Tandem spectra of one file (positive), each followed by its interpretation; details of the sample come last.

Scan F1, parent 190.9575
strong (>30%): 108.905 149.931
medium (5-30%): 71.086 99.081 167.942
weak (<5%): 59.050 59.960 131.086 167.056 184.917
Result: No annotation. Retention 17.3 min.

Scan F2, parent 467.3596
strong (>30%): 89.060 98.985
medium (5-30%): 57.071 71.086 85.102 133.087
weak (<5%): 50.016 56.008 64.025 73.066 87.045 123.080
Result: Ion formula C24H51O8+; adduct and structure open. Class: Organooxygen compounds. Estimated probability 0.99. Retention 17.4 min.
Assigned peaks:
133.087 C6H13O3+
89.060 C4H9O2+
85.102 C6H13+
71.086 C5H11+
57.071 C4H9+

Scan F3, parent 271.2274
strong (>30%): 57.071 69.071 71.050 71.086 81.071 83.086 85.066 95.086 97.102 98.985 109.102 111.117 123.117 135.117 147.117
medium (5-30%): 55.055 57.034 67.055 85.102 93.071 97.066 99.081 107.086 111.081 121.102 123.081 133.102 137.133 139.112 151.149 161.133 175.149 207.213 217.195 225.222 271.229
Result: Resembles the [M+H]+ spectrum of FA 14:1 (m/z 227.2006); the precursor differs by +C2H4O. Formula C16H30O3, [M+H]+. The formula is firmer than the structure. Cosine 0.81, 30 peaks. Retention 17.4 min.
Assigned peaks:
271.229 C16H31O3+ precursor
139.112 C9H15O+
137.133 C10H17+
135.117 C10H15+
123.117 C9H15+
123.081 C8H11O+
121.102 C9H13+
111.117 C8H15+
111.081 C7H11O+
109.102 C8H13+
107.086 C8H11+
99.081 C6H11O+
97.102 C7H13+
97.066 C6H9O+
95.086 C7H11+
93.071 C7H9+
85.102 C6H13+
85.066 C5H9O+
83.086 C6H11+
81.071 C6H9+
71.086 C5H11+
71.050 C4H7O+
69.071 C5H9+
67.055 C5H7+
57.071 C4H9+
57.034 C3H5O+
55.055 C4H7+

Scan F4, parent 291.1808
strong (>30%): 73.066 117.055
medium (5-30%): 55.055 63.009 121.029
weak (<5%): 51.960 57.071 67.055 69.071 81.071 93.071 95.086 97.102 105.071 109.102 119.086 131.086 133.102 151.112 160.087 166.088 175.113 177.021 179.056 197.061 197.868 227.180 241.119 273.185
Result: Ion C14H27O6+, likely [M+H]+ of C14H26O6; structure open. Estimated probability 0.95. Retention 17.4 min.
Assigned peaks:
121.029 C7H5O2+
117.055 C5H9O3+
73.066 C4H9O+
63.009 CH3O3+
55.055 C4H7+
Chance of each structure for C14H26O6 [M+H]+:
CC(OC(=O)OC(C)(C)C)C(C)OC(=O)OC(C)(C)C, p=8%
CC(C)COC(=O)OC(C)C(C)OC(=O)OCC(C)C, p=4%
butan-2-yl 3-butan-2-yloxycarbonyloxybutan-2-yl carbonate, CCC(C)OC(=O)OC(C)C(C)OC(=O)OC(C)CC, p=4%
not listed, p=84%

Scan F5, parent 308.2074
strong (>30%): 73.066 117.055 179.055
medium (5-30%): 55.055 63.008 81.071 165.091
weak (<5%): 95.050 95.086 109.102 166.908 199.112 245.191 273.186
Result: Ion C14H30NO6+, likely [M+NH4]+ of C14H26O6; structure open. Estimated probability 0.98. Retention 17.5 min.
Assigned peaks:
179.055 C6H11O6+
165.091 C10H13O2+
117.055 C5H9O3+
81.071 C6H9+
73.066 C4H9O+
63.008 CH3O3+
55.055 C4H7+
Chance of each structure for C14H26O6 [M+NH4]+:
CC(OC(=O)OC(C)(C)C)C(C)OC(=O)OC(C)(C)C, p=11%
CC(C)(C)OC(=O)OCCCCOC(=O)OC(C)(C)C (in silico), p=8%
butan-2-yl 3-butan-2-yloxycarbonyloxybutan-2-yl carbonate, CCC(C)OC(=O)OC(C)C(C)OC(=O)OC(C)CC, p=4%
not listed, p=77%

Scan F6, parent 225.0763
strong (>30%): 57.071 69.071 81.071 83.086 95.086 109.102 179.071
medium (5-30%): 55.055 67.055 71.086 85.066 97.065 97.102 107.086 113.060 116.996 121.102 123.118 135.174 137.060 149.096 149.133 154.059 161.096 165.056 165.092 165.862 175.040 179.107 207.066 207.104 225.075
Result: Ion C11H13O5+, likely [M+H]+ of C11H12O5; structure open. Estimated probability 0.94. Retention 17.5 min.
Assigned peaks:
225.075 C11H13O5+ precursor
207.066 C11H11O4+ (loss of H2O)
179.071 C10H11O3+ (loss of CH2O2)
175.040 C10H7O3+ (loss of CH6O2)
165.056 C9H9O3+ (loss of C2H4O2)
137.060 C8H9O2+ (loss of C3H4O3)
113.060 C6H9O2+
109.102 C8H13+
107.086 C8H11+
97.065 C6H9O+
95.086 C7H11+
85.066 C5H9O+
81.071 C6H9+
69.071 C5H9+
67.055 C5H7+
57.071 C4H9+
55.055 C4H7+

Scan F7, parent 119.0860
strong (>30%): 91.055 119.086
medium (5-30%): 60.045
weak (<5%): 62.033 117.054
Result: Ion formula C9H11+; adduct and structure open. Estimated probability 0.99. Retention 17.5 min.
Assigned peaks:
119.086 C9H11+ precursor
91.055 C7H7+ (loss of C2H4)

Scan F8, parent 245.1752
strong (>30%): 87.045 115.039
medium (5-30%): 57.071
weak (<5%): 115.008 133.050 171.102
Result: Ion C13H25O4+, likely [M+H]+ of C13H24O4; structure open. Class: Fatty Acyls. Estimated probability 0.81. Retention 17.5 min.
Assigned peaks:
115.039 C5H7O3+
87.045 C4H7O2+
57.071 C4H9+

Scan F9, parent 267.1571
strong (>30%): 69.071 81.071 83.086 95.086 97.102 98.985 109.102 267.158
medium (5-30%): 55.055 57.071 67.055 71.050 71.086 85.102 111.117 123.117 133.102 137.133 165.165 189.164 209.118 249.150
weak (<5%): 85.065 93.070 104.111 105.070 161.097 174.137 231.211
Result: Ion formula C13H24NaO4+; adduct and structure open. This ion alone may not settle the call. Estimated probability 0.95. Retention 17.5 min.
Assigned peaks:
267.158 C13H24NaO4+ precursor
165.165 C12H21+
161.097 C11H13O+
137.133 C10H17+
133.102 C10H13+
123.117 C9H15+
111.117 C8H15+
109.102 C8H13+
105.070 C8H9+
97.102 C7H13+
95.086 C7H11+
93.070 C7H9+
85.102 C6H13+
85.065 C5H9O+
83.086 C6H11+
81.071 C6H9+
71.086 C5H11+
71.050 C4H7O+
69.071 C5H9+
67.055 C5H7+
57.071 C4H9+
55.055 C4H7+

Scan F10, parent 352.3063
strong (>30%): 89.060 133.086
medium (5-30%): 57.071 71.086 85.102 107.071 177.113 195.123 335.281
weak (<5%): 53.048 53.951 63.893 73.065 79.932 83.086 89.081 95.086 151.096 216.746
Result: Ion C18H42NO5+, likely [M+NH4]+ of C18H38O5; structure open. Class: Organooxygen compounds. Estimated probability 0.96. Retention 17.5 min.
Assigned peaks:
335.281 C18H39O5+ (loss of NH3)
195.123 C8H19O5+
107.071 C4H11O3+
85.102 C6H13+
71.086 C5H11+
57.071 C4H9+
Chance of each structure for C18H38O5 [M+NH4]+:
2-[2-[2-(2-decoxyethoxy)ethoxy]ethoxy]ethanol, CCCCCCCCCCOCCOCCOCCOCCO, p=32%
2-[2-[2-[2-(8-methylnonoxy)ethoxy]ethoxy]ethoxy]ethanol, CC(C)CCCCCCCOCCOCCOCCOCCO, p=5%
not listed, p=63%

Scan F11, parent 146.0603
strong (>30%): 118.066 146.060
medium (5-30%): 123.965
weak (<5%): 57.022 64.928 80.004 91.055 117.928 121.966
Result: Ion formula C9H8NO+; adduct and structure open. Estimated probability 1.00. Retention 17.5 min.
Assigned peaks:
146.060 C9H8NO+ precursor
118.066 C8H8N+ (loss of CO)

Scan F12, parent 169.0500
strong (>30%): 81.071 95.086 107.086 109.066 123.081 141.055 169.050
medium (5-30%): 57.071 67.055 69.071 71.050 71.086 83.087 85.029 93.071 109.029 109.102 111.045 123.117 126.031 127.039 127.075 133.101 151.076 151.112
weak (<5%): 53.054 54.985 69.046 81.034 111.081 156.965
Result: Ion C8H9O4+, likely [M+H]+ of C8H8O4; structure open. Estimated probability 0.92. Retention 17.6 min.
Assigned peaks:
169.050 C8H9O4+ precursor
141.055 C7H9O3+ (loss of CO)
127.039 C6H7O3+ (loss of C2H2O)
111.045 C6H7O2+ (loss of C2H2O2)
109.029 C6H5O2+ (loss of C2H4O2)
85.029 C4H5O2+ (loss of C4H4O2)
81.071 C6H9+ (loss of C2O4)
81.034 C5H5O+ (loss of C3H4O3)
71.050 C4H7O+ (loss of C4H2O3)
69.071 C5H9+ (loss of C3O4)
67.055 C5H7+

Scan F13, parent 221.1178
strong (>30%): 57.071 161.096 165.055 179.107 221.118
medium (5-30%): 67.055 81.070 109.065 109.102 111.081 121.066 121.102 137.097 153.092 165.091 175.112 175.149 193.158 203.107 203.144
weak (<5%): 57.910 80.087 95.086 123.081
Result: Ion formula C13H17O3+; adduct and structure open. Estimated probability 1.00. Retention 17.6 min.
Assigned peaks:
221.118 C13H17O3+ precursor
203.107 C13H15O2+ (loss of H2O)
179.107 C11H15O2+ (loss of C2H2O)
175.112 C12H15O+ (loss of CH2O2)
165.091 C10H13O2+ (loss of C3H4O)
165.055 C9H9O3+ (loss of C4H8)
161.096 C11H13O+ (loss of C2H4O2)
153.092 C9H13O2+ (loss of C4H4O)
137.097 C9H13O+ (loss of C4H4O2)
123.081 C8H11O+ (loss of C5H6O2)
121.102 C9H13+
121.066 C8H9O+
111.081 C7H11O+
109.102 C8H13+
109.065 C7H9O+
95.086 C7H11+
81.070 C6H9+
67.055 C5H7+
57.071 C4H9+

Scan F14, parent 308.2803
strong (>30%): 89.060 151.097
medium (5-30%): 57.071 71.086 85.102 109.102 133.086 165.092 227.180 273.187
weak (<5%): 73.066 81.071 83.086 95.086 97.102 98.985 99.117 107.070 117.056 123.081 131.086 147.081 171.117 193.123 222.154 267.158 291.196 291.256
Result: Ion C16H38NO4+, likely [M+NH4]+ of C16H34O4; structure open. Class: Organooxygen compounds. Estimated probability 0.94. Retention 17.6 min.
Assigned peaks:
151.097 C6H15O4+
109.102 C8H13+
95.086 C7H11+
85.102 C6H13+
71.086 C5H11+
57.071 C4H9+
Chance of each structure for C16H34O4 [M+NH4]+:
2-[2-(2-decoxyethoxy)ethoxy]ethanol, CCCCCCCCCCOCCOCCOCCO, p=49%
2-[2-[2-(8-methylnonoxy)ethoxy]ethoxy]ethanol, CC(C)CCCCCCCOCCOCCOCCO, p=14%
2-[2-[2-(3-methylnonoxy)ethoxy]ethoxy]ethanol, CCCCCCC(C)CCOCCOCCOCCO, p=6%
2-[2-[2-(7-methylnonoxy)ethoxy]ethoxy]ethanol, CCC(C)CCCCCCOCCOCCOCCO, p=4%
not listed, p=27%

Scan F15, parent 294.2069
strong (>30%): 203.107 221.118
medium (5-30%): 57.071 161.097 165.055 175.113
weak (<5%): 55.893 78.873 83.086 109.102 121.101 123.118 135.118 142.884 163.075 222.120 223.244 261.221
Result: Ion formula C17H28NO3+; adduct and structure open. Class: Benzene and substituted derivatives. Estimated probability 1.00. Retention 17.6 min.
Assigned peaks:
221.118 C13H17O3+ (loss of C4H11N)
175.113 C12H15O+
165.055 C9H9O3+
161.097 C11H13O+
57.071 C4H9+

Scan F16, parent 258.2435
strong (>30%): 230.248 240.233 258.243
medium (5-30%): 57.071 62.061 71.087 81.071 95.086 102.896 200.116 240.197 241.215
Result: Ion C15H32NO2+, likely [M+H]+ of C15H31NO2; structure open. Estimated probability 0.90. Retention 17.6 min.
Assigned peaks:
258.243 C15H32NO2+ precursor
240.233 C15H30NO+ (loss of H2O)
230.248 C14H32NO+ (loss of CO)
95.086 C7H11+
81.071 C6H9+
71.087 C5H11+
62.061 C2H8NO+
57.071 C4H9+

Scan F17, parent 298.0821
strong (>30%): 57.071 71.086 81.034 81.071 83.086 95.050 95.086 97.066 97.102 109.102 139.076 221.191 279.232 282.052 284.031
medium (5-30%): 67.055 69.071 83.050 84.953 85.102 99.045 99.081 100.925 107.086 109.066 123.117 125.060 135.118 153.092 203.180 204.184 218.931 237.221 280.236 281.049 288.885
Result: C12H16ClF3NO2+ fits the precursor and fragments; [M+H]+ of C12H15ClF3NO2. Structure not assigned. Retention 17.7 min.
Assigned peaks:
282.052 C11H12ClF3NO2+ (loss of CH4)
153.092 C9H13O2+
139.076 C8H11O2+
125.060 C7H9O2+
123.117 C9H15+
109.102 C8H13+
107.086 C8H11+
99.081 C6H11O+
99.045 C5H7O2+
97.102 C7H13+
97.066 C6H9O+
95.086 C7H11+
85.102 C6H13+
83.086 C6H11+
83.050 C5H7O+
81.071 C6H9+
71.086 C5H11+
69.071 C5H9+
67.055 C5H7+
57.071 C4H9+

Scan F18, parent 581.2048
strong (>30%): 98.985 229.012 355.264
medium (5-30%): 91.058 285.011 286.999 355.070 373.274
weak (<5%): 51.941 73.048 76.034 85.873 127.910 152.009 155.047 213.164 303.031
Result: Not annotated. Retention 17.7 min.

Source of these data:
Organism: Mus musculus
MS platform: Q-Exactive
Study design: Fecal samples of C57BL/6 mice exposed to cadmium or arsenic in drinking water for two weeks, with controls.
Run details: time: 2 weeks exposure; method: nanoLC Q-Exactive positive DDA; medium: drinking water; material: feces; strain: C57BL/6
Project: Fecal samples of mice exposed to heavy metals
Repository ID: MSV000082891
